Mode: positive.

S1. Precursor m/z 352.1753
m/z 76.0401[117](C2H6NO2+) 93.0706[44](C7H9+) 109.0652[47](C7H9O+) 139.0758[47](C8H11O2+) 151.0757[54](C9H11O2+) 165.0914[118](C10H13O2+) 179.0706[78](C10H11O3+) 189.0916[86](C12H13O2+) 199.1122[64](C14H15O+) 203.1068[90](C13H15O2+) 213.1280[52](C15H17O+) 215.1071[67](C14H15O2+) 217.1226[122](C14H17O2+) 231.1382[539](C15H19O2+) 241.1226[167](C16H17O2+) 259.1332[1000](C16H19O3+ loss of C2H7NO3) 288.1603[68](C17H22NO3+ loss of CH2O2 + H2O) 334.1654[66](C18H24NO5+ loss of H2O)
Result: Ion C18H26NO6+, likely [M+H]+ of C18H25NO6; structure open. Class: Carboxylic acids and derivatives. (p = 0.96). Elutes at 725 s.
Candidates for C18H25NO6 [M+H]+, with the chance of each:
  CC1=C(C)C(=O)C(CCC(C)(O)CCC(=O)NCC(=O)O)=C(C)C1=O (in silico), p=0.13
  not listed, p=0.87

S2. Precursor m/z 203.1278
m/z 67.0551[66](C5H7+) 69.0707[399](C5H9+) 79.0550[62](C6H7+) 81.0706[262](C6H9+) 86.0971[107] 93.0705[161](C7H9+) 95.0861[126](C7H11+) 97.0654[159](C6H9O+) 97.1017[226](C7H13+) 99.0810[70] 107.0861[66](C8H11+ loss of C2H8O4) 111.1173[321](C8H15+ loss of C2H4O4) 121.1016[604](C9H13+ loss of CH6O4) 139.1120[1000](C9H15O+ loss of CH2O2 + H2O) 149.0963[96](C10H13O+ loss of 3 H2O) 157.1226[128] 185.1178[63] 203.1281[227](C10H19O4+ precursor)
Result: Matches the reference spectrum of Sebacic acid. Formula C10H18O4, ion [M+H]+, structure C(CCCCC(=O)O)CCCC(=O)O. (Lipids and lipid-like molecules / Fatty Acyls). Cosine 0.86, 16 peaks. Elutes at 726 s.

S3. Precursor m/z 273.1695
m/z 67.0550[179](C5H7+) 95.0861[799](C7H11+) 97.0653[1000](C6H9O+) 99.0446[302](C5H7O2+) 101.0602[343](C5H9O2+) 107.0860[235](C8H11+) 109.1016[283](C8H13+) 111.0809[195](C7H11O+) 123.0808[489](C8H11O+) 135.1171[246](C10H15+) 137.0963[255](C9H13O+) 157.0862[502](C8H13O3+) 163.0391[266] 163.1119[216](C11H15O+) 181.1226[528](C11H17O2+ loss of C3H8O3) 191.1434[231](C13H19O+ loss of CH6O4) 219.1382[649](C14H19O2+ loss of 3 H2O) 237.1484[170](C14H21O3+ loss of 2 H2O)
Result: Composition C14H25O5+; not identified further. (p = 0.93). Elutes at 726 s.

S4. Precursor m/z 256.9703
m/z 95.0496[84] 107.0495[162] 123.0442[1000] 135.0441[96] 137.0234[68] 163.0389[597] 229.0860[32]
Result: No confident match or formula. Elutes at 727 s.

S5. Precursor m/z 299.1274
m/z 81.0706[48](C6H9+) 85.0654[47](C5H9O+) 95.0861[56](C7H11+) 97.0652[49](C6H9O+) 121.1015[63](C9H13+) 123.0808[51](C8H11O+) 133.1014[141](C10H13+) 149.0963[155](C10H13O+) 207.1018[62](C12H15O3+ loss of C6H4O) 211.0757[238](C14H11O2+ loss of C4H8O2) 213.0914[100](C14H13O2+ loss of C4H6O2) 217.1589[54] 237.0913[83](C16H13O2+ loss of C2H6O2) 239.1067[1000](C16H15O2+ loss of C2H4O2) 245.1539[66] 253.1224[77](C17H17O2+ loss of CH2O2) 263.1645[182] 281.1174[83](C18H17O3+ loss of H2O)
Result: Ion C18H19O4+, likely [M+H]+ of C18H18O4; structure open. (p = 0.80). Elutes at 728 s.

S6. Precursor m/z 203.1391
m/z 55.0552[145](C4H7+) 57.0708[40](C4H9+) 67.0551[52](C5H7+) 69.0707[1000](C5H9+) 71.0864[61](C5H11+) 79.0550[47](C6H7+) 81.0706[149](C6H9+) 86.0971[57](C5H12N+) 93.0705[96](C7H9+) 95.0862[104](C7H11+) 97.0654[82](C6H9O+) 97.1018[186](C7H13+) 100.0763[41](C5H10NO+) 111.1173[432](C8H15+ loss of CH4N2O3) 121.1016[263] 139.1120[395] 157.1227[46] 186.1129[523](C9H16NO3+ loss of NH3)
Result: Composition C9H19N2O3+; not identified further. (p = 0.93). Elutes at 729 s.

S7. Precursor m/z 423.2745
m/z 95.0862[165](C7H11+) 107.0860[122](C8H11+) 121.1015[114](C9H13+) 133.1016[115](C10H13+) 145.1015[123](C11H13+) 147.1173[120](C11H15+) 159.1172[145](C12H15+) 185.1329[140](C14H17+) 229.1594[134](C16H21O+) 243.1386[263] 305.2268[197] 323.2374[324](C23H31O+) 333.2218[270](C24H29O+ loss of H10O5) 341.2484[327](C23H33O2+ loss of CH6O4) 351.2325[1000](C24H31O2+ loss of H8O4) 357.2427[128] 369.2432[870](C24H33O3+ loss of 3 H2O) 387.2542[493](C24H35O4+ loss of 2 H2O)
Result: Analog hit: 3-alpha-7-beta-12-keto | CC(CCC(=O)O)C1CCC2C3C(O)CC4CC(O)CCC4(C)C3CC(=O)C12C | [M+H]+ | delta +15.9949 | +O. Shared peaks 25, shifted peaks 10. Ion C24H39O6+, neutral C24H38O6. Most simply an extra oxygen (hydroxylated or oxidized form), position undetermined. Treat the relationship as a lead only. Elutes at 735 s.

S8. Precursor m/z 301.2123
m/z 69.0708[65](C5H9+) 70.0660[125](C4H8N+) 72.0816[348](C4H10N+) 86.0971[1000](C5H12N+) 95.0862[90](C7H11+) 97.0654[281](C6H9O+) 99.0446[153](C5H7O2+) 101.0603[139](C5H9O2+) 107.0861[51](C8H11+) 109.1016[64](C8H13+) 115.0758[97](C6H11O2+) 116.0710[347](C5H10NO2+) 118.0867[58](C5H12NO2+) 123.0808[72](C8H11O+) 132.1023[65](C6H14NO2+) 142.1230[185](C8H16NO+) 156.1386[493](C9H18NO+) 184.1337[68](C10H18NO2+)
Result: Ion C15H29N2O4+, likely [M+H]+ of C15H28N2O4; structure open. (p = 0.98). Elutes at 735 s.
Candidates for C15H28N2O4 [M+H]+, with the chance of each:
  CCCC(=O)NC(C(=O)NC(C(=O)O)C(C)C)C(C)CC, p=0.05
  CCCC(=O)NC(C(=O)NC(C(=O)O)C(C)CC)C(C)C, p=0.05
  not listed, p=0.90

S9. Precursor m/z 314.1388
m/z 81.0706[66](C6H9+) 91.0549[50](C7H7+) 93.0706[48](C7H9+) 95.0862[67](C7H11+) 105.0704[369](C8H9+) 107.0860[53](C8H11+) 109.1017[50](C8H13+) 121.1015[56](C9H13+) 123.0808[44](C8H11O+) 135.1171[51](C10H15+) 136.0759[1000](C8H10NO+) 165.0549[576](C9H9O3+) 182.0816[544](C9H12NO3+) 198.1129[219](C10H16NO3+) 216.1235[98] 237.0912[62](C16H13O2+ loss of C2H7NO2) 238.0947[92] 296.1857[44]
Result: Ion C18H20NO4+, likely [M+H]+ of C18H19NO4; structure open. Class: Carboxylic acids and derivatives. (p = 0.99). Elutes at 736 s.

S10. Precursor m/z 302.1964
m/z 72.0816[210](C4H10N+) 86.0971[1000](C5H12N+) 87.1004[86] 95.0861[88](C7H11+) 97.0654[145](C6H9O+) 99.0447[81](C5H7O2+) 113.0602[92](C6H9O2+) 116.0713[110](C5H10NO2+) 132.1022[177](C6H14NO2+) 156.1386[133](C9H18NO+) 157.1422[88] 209.1176[173](C12H17O3+ loss of C3H11NO2) 221.1539[283](C14H21O2+ loss of CH7NO3) 231.1382[105](C15H19O2+ loss of H9NO3) 238.1805[350](C14H24NO2+ loss of CH2O2 + H2O) 249.1488[149](C15H21O3+ loss of 2 H2O + NH3) 256.1912[190](C14H26NO3+ loss of CH2O2) 267.1595[136](C15H23O4+ loss of H2O + NH3)
Result: Ion C15H28NO5+, likely [M+H]+ of C15H27NO5; structure open. Class: Carboxylic acids and derivatives. (p = 0.94). Elutes at 736 s.

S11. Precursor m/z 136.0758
m/z 81.0706[22] 91.0548[105](C7H7+ loss of CH3NO) 94.0657[128](C6H8N+ loss of C2H2O) 118.0655[1000](C8H8N+ loss of H2O) 119.0689[29] 136.0759[684](C8H10NO+ precursor)
Result: Composition C8H10NO+; not identified further. (p = 1.00). Elutes at 737 s.

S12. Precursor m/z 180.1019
m/z 71.0499[276](C4H7O+) 110.0604[1000](C6H8NO+ loss of C4H6O) 121.1015[23] 123.0808[25] 152.1070[33] 162.0551[53] 180.1020[194](C10H14NO2+ precursor)
Result: Composition C10H14NO2+; not identified further. (p = 1.00). Elutes at 738 s.

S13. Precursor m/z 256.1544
m/z 76.0401[251](C2H6NO2+) 93.0705[132](C7H9+) 97.0654[215](C6H9O+) 107.0496[178](C7H7O+) 107.0860[130](C8H11+) 111.0445[801](C6H7O2+) 111.0809[493](C7H11O+) 121.1016[809](C9H13+) 123.0444[1000](C7H7O2+) 123.0807[169](C8H11O+) 125.0601[220](C7H9O2+) 135.1171[477](C10H15+) 163.0392[653] 163.1119[219](C11H15O+ loss of C2H7NO3) 193.1228[367](C12H17O2+ loss of CH5NO2) 200.0924[376](C9H14NO4+ loss of C4H8) 221.1177[193](C13H17O3+ loss of H2O + NH3) 239.1281[288](C13H19O4+ loss of NH3)
Result: Composition C13H22NO4+; not identified further. (p = 0.91). Elutes at 738 s.

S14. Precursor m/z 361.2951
m/z 69.0707[288](C5H9+) 81.0706[671](C6H9+) 83.0862[331](C6H11+) 95.0861[1000](C7H11+) 97.1018[365](C7H13+) 107.0860[185](C8H11+) 109.1016[847](C8H13+) 111.1173[352](C8H15+) 121.1016[375](C9H13+) 123.1172[762](C9H15+) 135.1171[185](C10H15+) 137.1328[615](C10H17+) 139.1119[293](C9H15O+) 151.1483[255](C11H19+) 237.1852[203] 251.2012[212] 291.1960[228] 307.2638[438](C20H35O2+ loss of 3 H2O)
Result: Ion C20H41O5+, likely [M+H]+ of C20H40O5; structure open. (p = 0.98). Elutes at 739 s.
Candidates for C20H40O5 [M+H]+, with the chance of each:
  12,19,20-trihydroxyicosanoic acid, O=C(O)CCCCCCCCCCC(O)CCCCCCC(O)CO, p=0.06
  O=C(O)CCCCCCCCCC(O)C(O)CCCCCCCCO (in silico), p=0.05
  not listed, p=0.89

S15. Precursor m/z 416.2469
m/z 86.0065[25] 86.0607[27] 86.0971[39] 93.0704[27] 95.0861[25] 97.0653[22] 121.1016[26] 123.0808[22] 125.0963[35] 132.0117[248](C4H6NO2S+) 133.1015[24] 163.1123[27] 195.0841[37] 256.1368[102](C13H22NO2S+) 259.1003[105](C12H19O4S+) 277.2164[23] 284.1322[48](C14H22NO3S+) 302.1425[1000](C14H24NO4S+)
Result: Level 4: C21H37NO5S | [M+H]+. Elutes at 740 s.

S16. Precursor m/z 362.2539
m/z 81.0706[274](C6H9+) 95.0861[324](C7H11+) 97.0653[172](C6H9O+) 97.1018[169](C7H13+) 107.0859[203](C8H11+) 109.1017[260](C8H13+) 121.1016[518](C9H13+) 123.1172[202](C9H15+) 125.0964[271](C8H13O+) 139.1119[345](C9H15O+) 185.1178[189](C10H17O3+) 189.1128[260](C9H17O4+) 203.1281[520](C10H19O4+) 211.1331[398] 259.0902[167] 273.1854[806](C18H25O2+ loss of H11NO4) 291.1959[1000](C18H27O3+ loss of H9NO3) 309.2063[295](C18H29O4+ loss of 2 H2O + NH3)
Result: Ion C18H36NO6+, likely [M+NH4]+ of C18H32O6; structure open. (p = 0.97). Elutes at 740 s.
Candidates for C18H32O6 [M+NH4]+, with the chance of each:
  delta14-10-PhytoF, CCC(O)C=CC1OC(C(O)CCCCCCCC(=O)O)CC1O, p=0.12
  delta14-9-PhytoF, CCC(O)C=CC(O)C1CC(O)C(CCCCCCCC(=O)O)O1, p=0.07
  FA 18:2+4O, CCC(O)C1CC(O)C(C=CC(O)CCCCCCCC(=O)O)O1, p=0.04
  9-hydroxy-10-oxooctadecanedioic acid, O=C(O)CCCCCCCC(=O)C(O)CCCCCCCC(=O)O, p=0.03
  not listed, p=0.74

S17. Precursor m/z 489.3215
m/z 95.0860[240](C7H11+) 105.0703[177](C8H9+) 107.0859[207](C8H11+) 119.0858[303](C9H11+) 131.0857[195](C10H11+) 133.1014[321](C10H13+) 145.1013[303](C11H13+) 147.1170[202](C11H15+) 157.1014[213](C12H13+) 159.1170[516](C12H15+) 161.1325[1000](C12H17+) 171.1170[228](C13H15+) 173.1327[565](C13H17+) 175.1483[192](C13H19+) 185.1328[198](C14H17+) 187.1484[309](C14H19+) 189.1277[197](C13H17O+) 205.1226[168]
Result: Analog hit: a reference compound | CC1CCC2(C(=O)O)CCC3(C)C(=CCC4C5(C)C(O)C(O)C(O)C(C)(C)C5CCC43C)C2C1(C)O | [M+H]+ | delta -16.0313 | -CH4. 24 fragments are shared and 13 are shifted. Formula C29H44O6, [M+H]+. The link is tentative. Elutes at 742 s.

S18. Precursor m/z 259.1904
m/z 69.0707[141](C5H9+) 81.0706[284](C6H9+) 85.0655[267](C5H9O+) 93.0705[284](C7H9+) 95.0862[436](C7H11+) 97.0653[204](C6H9O+) 107.0860[276](C8H11+) 109.1017[279](C8H13+) 111.0808[160](C7H11O+) 113.0602[178] 121.1016[280](C9H13+) 123.1172[139](C9H15+) 135.1172[150](C10H15+) 149.1328[1000](C11H17+) 167.1433[557](C11H19O+ loss of C3H8O3) 177.1645[144](C13H21+ loss of CH6O4) 205.1589[146](C14H21O+ loss of 3 H2O) 223.1695[220](C14H23O2+ loss of 2 H2O)
Result: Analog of Dodecanedioic acid (O=C(O)CCCCCCCCCCC(=O)O); mass difference +28.0313, +C2H4. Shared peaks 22, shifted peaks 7. So [M+H]+ of C14H26O4. The link is tentative. Elutes at 742 s.

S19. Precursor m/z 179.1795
m/z 57.0708[144](C4H9+) 67.0551[126](C5H7+) 71.0500[84] 81.0706[324](C6H9+ loss of C7H14) 83.0862[92](C6H11+ loss of C7H12) 95.0861[653](C7H11+ loss of C6H12) 105.0703[102] 109.1016[1000](C8H13+ loss of C5H10) 110.0604[305] 119.0859[245] 121.0653[131] 123.1171[833](C9H15+ loss of C4H8) 133.1013[196] 137.0963[236] 137.1327[152](C10H17+ loss of C3H6) 161.0963[217] 161.1325[110] 179.1797[401](C13H23+ precursor)
Result: Composition C13H23+; not identified further. (p = 1.00). Elutes at 743 s.

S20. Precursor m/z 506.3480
m/z 119.0859[281](C9H11+) 133.1014[259](C10H13+) 145.1013[282](C11H13+) 159.1170[488](C12H15+) 161.1326[1000](C12H17+) 173.1327[518](C13H17+) 187.1484[338](C14H19+) 189.1278[275](C13H17O+) 229.1589[328](C16H21O+) 257.1288[479] 285.1235[311] 286.1314[287] 287.1391[269] 303.1345[505] 407.2951[361](C28H39O2+ loss of CH9NO4) 425.3066[312](C28H41O3+ loss of CH7NO3) 435.2903[276](C29H39O3+ loss of H9NO3) 453.3004[315](C29H41O4+ loss of 2 H2O + NH3)
Result: Ion C29H48NO6+, likely [M+NH4]+ of C29H44O6; structure open. (p = 0.93). Elutes at 744 s.
Candidates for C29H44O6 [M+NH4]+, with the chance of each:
  CC1(C)CCC2(C(=O)O)CCC3=C(CCC4C3(C)CCC3C4(C)CC(O)C(O)C3(C)C(=O)O)C2C1, p=0.13
  not listed, p=0.87

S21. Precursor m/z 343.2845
m/z 69.0707[147](C5H9+) 81.0706[303](C6H9+) 83.0862[130](C6H11+) 93.0552[121](C3H9O3+) 93.0705[220](C7H9+) 95.0497[1000](C6H7O+) 95.0861[330](C7H11+) 97.0653[108](C6H9O+) 107.0860[163](C8H11+) 109.0653[164](C7H9O+) 109.1017[262](C8H13+) 111.0808[112](C7H11O+) 121.1014[161](C9H13+) 123.0809[107](C8H11O+) 123.1172[189](C9H15+) 127.0757[190](C7H11O2+) 137.1327[107](C10H17+) 149.1328[144](C11H17+)
Result: Ion C20H39O4+, likely [M+H]+ of C20H38O4; structure open. (p = 0.76). Elutes at 745 s.

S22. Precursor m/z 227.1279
m/z 81.0706[213](C6H9+) 85.0655[163] 93.0705[155](C7H9+) 95.0861[265](C7H11+) 99.0446[202] 107.0860[242](C8H11+) 109.1016[301](C8H13+) 121.1015[688](C9H13+) 123.0808[283](C8H11O+) 123.1172[318](C9H15+) 135.1171[325](C10H15+ loss of C2H4O4) 145.1014[241](C11H13+ loss of CH6O4) 149.0965[138](C10H13O+ loss of C2H6O3) 163.1119[1000](C11H15O+ loss of CH2O2 + H2O) 169.0863[157] 181.1227[520](C11H17O2+ loss of CH2O2) 191.1070[624](C12H15O2+ loss of 2 H2O) 209.1176[300](C12H17O3+ loss of H2O)
Result: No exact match. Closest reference: 3-[4-methyl-1-(2-methylpropanoyl)-3-oxocyclohexyl]butanoic acid, CC(C)C(=O)C1(C(C)CC(=O)O)CCC(C)C(=O)C1 ([M+H]+ 269.1747), shifted by -42.0470 (-C3H6). 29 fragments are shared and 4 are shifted. Ion C12H19O4+, neutral C12H18O4. The formula is firmer than the structure. Elutes at 745 s.

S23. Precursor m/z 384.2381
m/z 81.0706[61](C6H9+) 93.0705[68](C7H9+) 95.0860[64](C7H11+) 123.0809[61](C8H11O+) 125.0965[78](C8H13O+) 143.1068[59](C8H15O2+) 167.1069[66](C10H15O2+) 196.1336[320](C11H18NO2+) 208.1334[65](C12H18NO2+) 214.1439[79](C11H20NO3+) 250.1440[268](C14H20NO3+) 268.1545[121](C14H22NO4+) 320.2226[416](C19H30NO3+ loss of CH2O2 + H2O) 330.2071[172](C20H28NO3+ loss of 3 H2O) 338.2328[138](C19H32NO4+ loss of CH2O2) 348.2176[997](C20H30NO4+ loss of 2 H2O) 366.2283[1000](C20H32NO5+ loss of H2O) 384.2385[231](C20H34NO6+ precursor)
Result: Composition C20H34NO6+; not identified further. (p = 1.00). Elutes at 746 s.

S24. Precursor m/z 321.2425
m/z 81.0706[108](C6H9+) 93.0705[79](C7H9+) 95.0498[1000](C6H7O+) 95.0861[131](C7H11+) 105.0704[94](C8H9+) 107.0861[116](C8H11+) 109.0653[112](C7H9O+) 109.1016[103](C8H13+) 119.0859[71](C9H11+) 121.1016[78](C9H13+) 123.1173[83](C9H15+) 133.1015[90](C10H13+) 135.1172[63](C10H15+) 147.1172[169](C11H15+) 159.1172[64](C12H15+) 161.1327[62](C12H17+) 261.1027[96] 303.2322[118]
Result: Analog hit: FA 18:3 methyl ester | [M+H]+ | delta +27.9949 | +CO. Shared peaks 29, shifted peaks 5. Formula C20H32O3, [M+H]+. The link is tentative. Elutes at 750 s.

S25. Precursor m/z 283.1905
m/z 81.0706[512](C6H9+) 89.0604[390] 93.0705[385](C7H9+) 95.0861[752](C7H11+) 107.0860[539](C8H11+) 109.0653[411](C7H9O+) 109.1017[764](C8H13+) 119.0860[417](C9H11+) 121.1016[562](C9H13+) 123.0808[493](C8H11O+) 133.1016[441](C10H13+) 149.0964[526](C10H13O+) 177.1276[396](C12H17O+) 201.1643[476](C15H21+ loss of CH6O4) 229.1591[542](C16H21O+ loss of 3 H2O) 237.1487[533] 247.1697[1000](C16H23O2+ loss of 2 H2O) 265.1805[425](C16H25O3+ loss of H2O)
Result: Level 3: related to the [M+H]+ ion of Verrucarol, CC1=CC2OC3CC(O)C(C)(C2(CO)CC1)C31CO1, with +CH4 (+16.0313 Da). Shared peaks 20, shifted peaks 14. That gives C16H26O4 ([M+H]+). The link is tentative. Elutes at 751 s.

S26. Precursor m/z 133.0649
m/z 79.0550[62](C6H7+ loss of C3H2O) 91.0548[193](C7H7+ loss of C2H2O) 103.0548[51](C8H7+ loss of CH2O) 105.0704[1000](C8H9+ loss of CO) 106.0737[26] 133.0651[172](C9H9O+ precursor)
Result: Composition C9H9O+; not identified further. (p = 1.00). Elutes at 751 s.

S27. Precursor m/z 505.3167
m/z 95.0861[453](C7H11+) 111.0809[393](C7H11O+) 119.0860[419](C9H11+) 133.1015[509](C10H13+) 145.1014[594](C11H13+) 147.1171[479](C11H15+) 159.1171[490](C12H15+) 161.1328[622](C12H17+) 173.1329[1000](C13H17+) 175.1485[708](C13H19+) 177.1277[539](C12H17O+) 185.1329[402](C14H17+) 187.1486[809](C14H19+) 189.1278[682](C13H17O+) 191.1435[843](C13H19O+) 193.1592[415](C13H21O+) 203.1436[424](C14H19O+) 405.2794[408](C28H37O2+)
Result: Ion C29H45O7+, likely [M+H]+ of C29H44O7; structure open. (p = 0.97). Elutes at 752 s.

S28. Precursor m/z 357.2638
m/z 69.0707[208](C5H9+) 81.0706[533](C6H9+) 93.0705[310](C7H9+) 95.0498[1000](C6H7O+) 95.0862[535](C7H11+) 105.0704[190](C8H9+) 107.0861[286](C8H11+) 109.0653[449](C7H9O+) 109.1017[422](C8H13+) 111.0810[204](C7H11O+) 121.1015[262](C9H13+) 123.1173[521](C9H15+) 135.1172[259](C10H15+) 137.1329[192](C10H17+) 147.1172[271](C11H15+) 181.0162[185] 303.2324[287](C20H31O2+ loss of 3 H2O) 321.2436[219](C20H33O3+ loss of 2 H2O)
Result: Ion C20H37O5+, likely [M+H]+ of C20H36O5; structure open. (p = 0.79). Elutes at 753 s.

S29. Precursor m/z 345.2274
m/z 81.0706[457](C6H9+) 93.0705[349](C7H9+) 95.0861[601](C7H11+) 97.0654[426](C6H9O+) 99.0809[324](C6H11O+) 107.0860[465](C8H11+) 109.1017[410](C8H13+) 111.0808[270](C7H11O+) 115.0757[282](C6H11O2+) 121.1016[616](C9H13+) 123.0808[406](C8H11O+) 125.0964[347](C8H13O+) 133.1014[398](C10H13+) 135.1170[348](C10H15+) 136.0759[284] 263.2012[403](C17H27O2+ loss of CH6O4) 273.1855[821](C18H25O2+ loss of H8O4) 291.1960[1000](C18H27O3+ loss of 3 H2O)
Result: Ion C18H33O6+, likely [M+H]+ of C18H32O6; structure open. (p = 0.95). Elutes at 754 s.

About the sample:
Species: Mus musculus
Mass spectrometer: Q-Exactive
Study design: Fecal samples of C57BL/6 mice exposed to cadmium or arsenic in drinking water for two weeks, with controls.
Strain: C57BL/6
Time: 2 weeks exposure
Medium: drinking water
Material: feces
Method: nanoLC Q-Exactive positive DDA
Title: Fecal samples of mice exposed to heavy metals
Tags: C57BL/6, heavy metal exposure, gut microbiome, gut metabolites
